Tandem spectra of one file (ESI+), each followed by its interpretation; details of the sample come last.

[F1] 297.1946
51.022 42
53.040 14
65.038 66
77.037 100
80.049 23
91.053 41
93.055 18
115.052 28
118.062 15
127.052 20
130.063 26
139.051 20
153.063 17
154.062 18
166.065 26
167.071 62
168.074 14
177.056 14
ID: Ion C19H25N2O+, likely [M+H]+ of C19H24N2O; structure open. RT = 1.7 min.
Peaks: 166.065: C12H8N+ | 130.063: C9H8N+ | 115.052: C9H7+ | 91.053: C7H7+ | 80.049: C5H6N+ | 77.037: C6H5+ | 65.038: C5H5+ | 53.040: C4H5+ | 51.022: C4H3+

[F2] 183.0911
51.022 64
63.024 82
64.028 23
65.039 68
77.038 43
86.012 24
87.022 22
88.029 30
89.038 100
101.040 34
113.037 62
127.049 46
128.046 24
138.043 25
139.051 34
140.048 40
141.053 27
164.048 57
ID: Ion C12H11N2+, likely [M+H]+ of C12H10N2; structure open. RT = 1.8 min.
Candidates for C12H10N2 [M+H]+, with the chance of each: 0.22 5,10-dihydrophenazine, c1ccc2c(c1)Nc1ccccc1N2 | 0.78 none of these
Peaks: 140.048: C10H6N+ (loss of C2H5N) | 113.037: C9H5+ (loss of C3H6N2) | 89.038: C7H5+ (loss of C5H6N2) | 77.038: C6H5+ | 65.039: C5H5+ | 63.024: C5H3+ | 51.022: C4H3+

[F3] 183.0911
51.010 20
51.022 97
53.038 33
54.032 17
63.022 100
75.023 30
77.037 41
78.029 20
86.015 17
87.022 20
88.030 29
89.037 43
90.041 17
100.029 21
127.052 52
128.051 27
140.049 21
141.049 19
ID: Ion C12H11N2+, likely [M+H]+ of C12H10N2; structure open. RT = 1.8 min.
Candidates for C12H10N2 [M+H]+, with the chance of each: 0.20 5,10-dihydrophenazine, c1ccc2c(c1)Nc1ccccc1N2 | 0.05 9H-carbazol-3-amine, Nc1ccc2[nH]c3ccccc3c2c1 | 0.75 none of these
Peaks: 140.049: C10H6N+ (loss of C2H5N) | 127.052: C10H7+ (loss of C2H4N2) | 89.037: C7H5+ (loss of C5H6N2) | 77.037: C6H5+ | 63.022: C5H3+ | 54.032: C3H4N+ | 53.038: C4H5+ | 51.022: C4H3+

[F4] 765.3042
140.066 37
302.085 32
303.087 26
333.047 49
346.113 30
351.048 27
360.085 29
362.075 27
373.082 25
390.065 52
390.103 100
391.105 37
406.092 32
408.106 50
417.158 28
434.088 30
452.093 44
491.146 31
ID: Not annotated. RT = 1.8 min

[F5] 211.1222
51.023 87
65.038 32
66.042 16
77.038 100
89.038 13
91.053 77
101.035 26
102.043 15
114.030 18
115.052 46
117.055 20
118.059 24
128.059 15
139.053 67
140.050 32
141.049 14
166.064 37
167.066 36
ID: Ion C14H15N2+, likely [M+H]+ of C14H14N2; structure open. RT = 1.9 min.
Candidates for C14H14N2 [M+H]+, with the chance of each: 0.07 N,N-diphenylaziridin-1-amine, c1ccc(N(c2ccccc2)N2CC2)cc1 | 0.05 2-ethenyl-1,1-diphenylhydrazine, C=CNN(c1ccccc1)c1ccccc1 | 0.88 none of these
Peaks: 166.064: C12H8N+ (loss of C2H7N) | 140.050: C10H6N+ (loss of C4H9N) | 139.053: C11H7+ (loss of C3H8N2) | 115.052: C9H7+ (loss of C5H8N2) | 91.053: C7H7+ | 89.038: C7H5+ | 77.038: C6H5+ | 65.038: C5H5+ | 51.023: C4H3+

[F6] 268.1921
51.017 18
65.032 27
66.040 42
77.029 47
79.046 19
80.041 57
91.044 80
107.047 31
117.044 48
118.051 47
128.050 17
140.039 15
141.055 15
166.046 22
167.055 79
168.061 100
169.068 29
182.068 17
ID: No annotation. RT = 1.9 min

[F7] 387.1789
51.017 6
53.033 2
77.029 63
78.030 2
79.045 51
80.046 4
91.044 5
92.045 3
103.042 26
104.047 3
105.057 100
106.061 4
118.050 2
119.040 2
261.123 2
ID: Unknown. RT = 1.9 min

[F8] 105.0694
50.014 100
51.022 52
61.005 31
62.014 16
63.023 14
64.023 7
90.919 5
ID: Ion formula C8H9+; adduct and structure open. RT = 2.0 min.
Peaks: 63.023: C5H3+ (loss of C3H6) | 51.022: C4H3+ (loss of C4H6)

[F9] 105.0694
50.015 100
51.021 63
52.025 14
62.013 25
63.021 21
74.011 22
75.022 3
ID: Ion formula C8H9+; adduct and structure open. RT = 2.0 min.
Peaks: 51.021: C4H3+ (loss of C4H6)

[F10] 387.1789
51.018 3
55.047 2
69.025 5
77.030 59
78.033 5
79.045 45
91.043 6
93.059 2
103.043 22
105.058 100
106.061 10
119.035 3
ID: Not annotated. RT = 2.0 min

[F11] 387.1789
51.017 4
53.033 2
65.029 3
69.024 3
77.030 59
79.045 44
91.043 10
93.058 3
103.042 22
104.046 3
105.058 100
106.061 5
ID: Not annotated. RT = 2.0 min

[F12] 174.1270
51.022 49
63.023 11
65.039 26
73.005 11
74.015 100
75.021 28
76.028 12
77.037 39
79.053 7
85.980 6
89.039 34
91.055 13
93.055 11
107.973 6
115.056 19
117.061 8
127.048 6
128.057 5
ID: Ion formula C12H16N+; adduct and structure open. RT = 2.2 min.
Peaks: 91.055: C7H7+ (loss of C5H9N) | 89.039: C7H5+ (loss of C5H11N) | 79.053: C6H7+ (loss of C6H9N) | 77.037: C6H5+ (loss of C6H11N) | 65.039: C5H5+ | 63.023: C5H3+ | 51.022: C4H3+

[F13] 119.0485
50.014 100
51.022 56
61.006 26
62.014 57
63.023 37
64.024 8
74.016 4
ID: Ion formula C8H7O+; adduct and structure open. RT = 2.3 min.
Peaks: 63.023: C5H3+ (loss of C3H4O) | 51.022: C4H3+ (loss of C4H4O)

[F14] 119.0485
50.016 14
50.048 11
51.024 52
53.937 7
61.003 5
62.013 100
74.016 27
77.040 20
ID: Ion formula C8H7O+; adduct and structure open. RT = 2.3 min.
Peaks: 51.024: C4H3+ (loss of C4H4O)

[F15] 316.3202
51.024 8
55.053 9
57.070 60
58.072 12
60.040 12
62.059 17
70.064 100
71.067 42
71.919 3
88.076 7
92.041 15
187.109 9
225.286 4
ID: Ion formula C19H42NO2+; adduct and structure open. RT = 2.3 min.
Peaks: 88.076: C4H10NO+ | 70.064: C4H8N+ | 62.059: C2H8NO+ | 57.070: C4H9+ | 55.053: C4H7+ | 51.024: C4H3+

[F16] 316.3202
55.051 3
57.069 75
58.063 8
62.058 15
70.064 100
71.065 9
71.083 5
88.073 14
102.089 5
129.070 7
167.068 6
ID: Ion formula C19H42NO2+; adduct and structure open. Likely class: Fatty Acyls. RT = 2.3 min.
Peaks: 57.069: C4H9+

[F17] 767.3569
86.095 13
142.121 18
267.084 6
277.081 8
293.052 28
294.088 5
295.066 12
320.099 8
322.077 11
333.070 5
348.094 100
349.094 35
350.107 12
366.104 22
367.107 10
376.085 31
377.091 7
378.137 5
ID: No confident match or formula. RT = 2.4 min

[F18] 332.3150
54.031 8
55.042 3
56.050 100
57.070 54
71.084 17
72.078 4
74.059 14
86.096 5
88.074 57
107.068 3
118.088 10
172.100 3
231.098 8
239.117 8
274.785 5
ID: Ion formula C19H42NO3+; adduct and structure open. Likely class: Organonitrogen compounds. RT = 2.4 min.
Candidates for C19H41NO3 [M+H]+, with the chance of each: 0.13 CCCCCCCCCCCCCCC[N+]([O-])(CCO)CCO (in silico) | 0.04 2-[3-dodecoxypropyl(2-hydroxyethyl)amino]ethanol, CCCCCCCCCCCCOCCCN(CCO)CCO | 0.03 CCCCCCCCCCCCCCOCN(CCO)CCO (in silico) | 0.80 none of these
Peaks: 88.074: C4H10NO+ | 86.096: C5H12N+ | 74.059: C3H8NO+ | 71.084: C5H11+ | 57.070: C4H9+ | 56.050: C3H6N+

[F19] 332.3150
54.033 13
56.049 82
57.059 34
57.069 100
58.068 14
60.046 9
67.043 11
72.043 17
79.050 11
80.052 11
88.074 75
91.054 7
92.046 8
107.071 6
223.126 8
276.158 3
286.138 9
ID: Ion formula C19H42NO3+; adduct and structure open. Likely class: Organonitrogen compounds. RT = 2.4 min.
Candidates for C19H41NO3 [M+H]+, with the chance of each: 0.13 CCCCCCCCCCCCCCC[N+]([O-])(CCO)CCO (in silico) | 0.04 2-[3-dodecoxypropyl(2-hydroxyethyl)amino]ethanol, CCCCCCCCCCCCOCCCN(CCO)CCO | 0.03 CCCCCCCCCCCCCCOCN(CCO)CCO (in silico) | 0.80 none of these
Peaks: 107.071: C4H11O3+ | 91.054: C7H7+ | 88.074: C4H10NO+ | 72.043: C3H6NO+ | 60.046: C2H6NO+ | 57.069: C4H9+ | 56.049: C3H6N+ | 54.033: C3H4N+

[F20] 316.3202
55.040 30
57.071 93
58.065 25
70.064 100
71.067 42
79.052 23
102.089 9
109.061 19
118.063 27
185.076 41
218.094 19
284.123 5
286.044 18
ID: Ion formula C19H42NO2+; adduct and structure open. Likely class: Fatty Acyls. RT = 2.4 min.
Peaks: 79.052: C6H7+ | 57.071: C4H9+

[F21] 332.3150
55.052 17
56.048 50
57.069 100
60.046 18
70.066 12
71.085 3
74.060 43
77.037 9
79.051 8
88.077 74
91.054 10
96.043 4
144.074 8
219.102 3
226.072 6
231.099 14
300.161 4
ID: Ion formula C19H42NO3+; adduct and structure open. Likely class: Organonitrogen compounds. RT = 2.4 min.
Candidates for C19H41NO3 [M+H]+, with the chance of each: 0.13 CCCCCCCCCCCCCCC[N+]([O-])(CCO)CCO (in silico) | 0.04 2-[3-dodecoxypropyl(2-hydroxyethyl)amino]ethanol, CCCCCCCCCCCCOCCCN(CCO)CCO | 0.03 CCCCCCCCCCCCCCOCN(CCO)CCO (in silico) | 0.80 none of these
Peaks: 91.054: C7H7+ | 88.077: C4H10NO+ | 77.037: C6H5+ | 74.060: C3H8NO+ | 70.066: C4H8N+ | 57.069: C4H9+ | 56.048: C3H6N+

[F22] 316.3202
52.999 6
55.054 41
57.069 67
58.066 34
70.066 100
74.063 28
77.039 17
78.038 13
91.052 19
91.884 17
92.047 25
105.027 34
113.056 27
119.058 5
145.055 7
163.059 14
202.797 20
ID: Ion formula C19H42NO2+; adduct and structure open. Likely class: Fatty Acyls. RT = 2.5 min.
Peaks: 57.069: C4H9+ | 55.054: C4H7+

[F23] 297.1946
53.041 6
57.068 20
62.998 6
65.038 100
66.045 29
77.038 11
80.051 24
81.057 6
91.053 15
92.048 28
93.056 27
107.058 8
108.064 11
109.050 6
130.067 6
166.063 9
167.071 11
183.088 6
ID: Ion C19H25N2O+, likely [M+H]+ of C19H24N2O; structure open. Likely class: Benzene and substituted derivatives. RT = 2.5 min.
Candidates for C19H24N2O [M+H]+, with the chance of each: 0.23 N-(4-anilinophenyl)heptanamide, CCCCCCC(=O)Nc1ccc(Nc2ccccc2)cc1 | 0.77 none of these
Peaks: 166.063: C12H8N+ | 92.048: C6H6N+ | 91.053: C7H7+ | 77.038: C6H5+ | 65.038: C5H5+

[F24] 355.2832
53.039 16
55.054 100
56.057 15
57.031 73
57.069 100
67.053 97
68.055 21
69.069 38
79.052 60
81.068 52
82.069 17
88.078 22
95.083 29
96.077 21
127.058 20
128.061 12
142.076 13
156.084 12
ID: Ion formula C21H39O4+; adduct and structure open. RT = 2.5 min.
Peaks: 81.068: C6H9+ | 69.069: C5H9+ | 67.053: C5H7+ | 57.069: C4H9+ | 55.054: C4H7+ | 53.039: C4H5+

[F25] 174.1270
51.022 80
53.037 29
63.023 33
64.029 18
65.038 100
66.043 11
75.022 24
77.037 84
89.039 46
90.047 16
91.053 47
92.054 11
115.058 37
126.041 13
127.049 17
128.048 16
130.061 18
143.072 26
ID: Ion formula C12H16N+; adduct and structure open. RT = 2.5 min.
Peaks: 91.053: C7H7+ (loss of C5H9N) | 89.039: C7H5+ (loss of C5H11N) | 77.037: C6H5+ (loss of C6H11N) | 65.038: C5H5+ | 63.023: C5H3+ | 53.037: C4H5+ | 51.022: C4H3+

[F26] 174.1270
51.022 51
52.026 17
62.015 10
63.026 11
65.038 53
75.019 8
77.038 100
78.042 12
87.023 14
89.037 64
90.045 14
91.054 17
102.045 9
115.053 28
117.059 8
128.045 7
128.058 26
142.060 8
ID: Ion formula C12H16N+; adduct and structure open. RT = 2.5 min.
Peaks: 115.053: C9H7+ (loss of C3H9N) | 91.054: C7H7+ (loss of C5H9N) | 89.037: C7H5+ (loss of C5H11N) | 77.038: C6H5+ (loss of C6H11N) | 65.038: C5H5+ | 51.022: C4H3+

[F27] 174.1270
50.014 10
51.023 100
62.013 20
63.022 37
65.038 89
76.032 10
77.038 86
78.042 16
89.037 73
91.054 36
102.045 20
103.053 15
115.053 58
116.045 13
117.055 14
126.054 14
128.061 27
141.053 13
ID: Ion formula C12H16N+; adduct and structure open. RT = 2.5 min.
Peaks: 115.053: C9H7+ (loss of C3H9N) | 103.053: C8H7+ (loss of C4H9N) | 91.054: C7H7+ (loss of C5H9N) | 89.037: C7H5+ (loss of C5H11N) | 77.038: C6H5+ (loss of C6H11N) | 65.038: C5H5+ | 63.022: C5H3+ | 51.023: C4H3+

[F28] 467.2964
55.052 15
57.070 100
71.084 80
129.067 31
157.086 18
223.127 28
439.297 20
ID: No confident match or formula. RT = 2.6 min

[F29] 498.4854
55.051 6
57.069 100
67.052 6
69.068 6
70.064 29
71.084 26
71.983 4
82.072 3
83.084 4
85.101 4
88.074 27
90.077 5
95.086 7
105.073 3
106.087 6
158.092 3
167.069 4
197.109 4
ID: Ion formula C31H64NO3+; adduct and structure open. RT = 2.7 min.
Peaks: 95.086: C7H11+ | 83.084: C6H11+ | 71.084: C5H11+ | 57.069: C4H9+

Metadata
Source: Antarctic bacteria
MS platform: Agilent QTOF
Medium: ISP4
Data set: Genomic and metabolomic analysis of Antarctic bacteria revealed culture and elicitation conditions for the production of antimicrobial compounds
Tags: Metabolome, Antarctic, Bacteria
MassIVE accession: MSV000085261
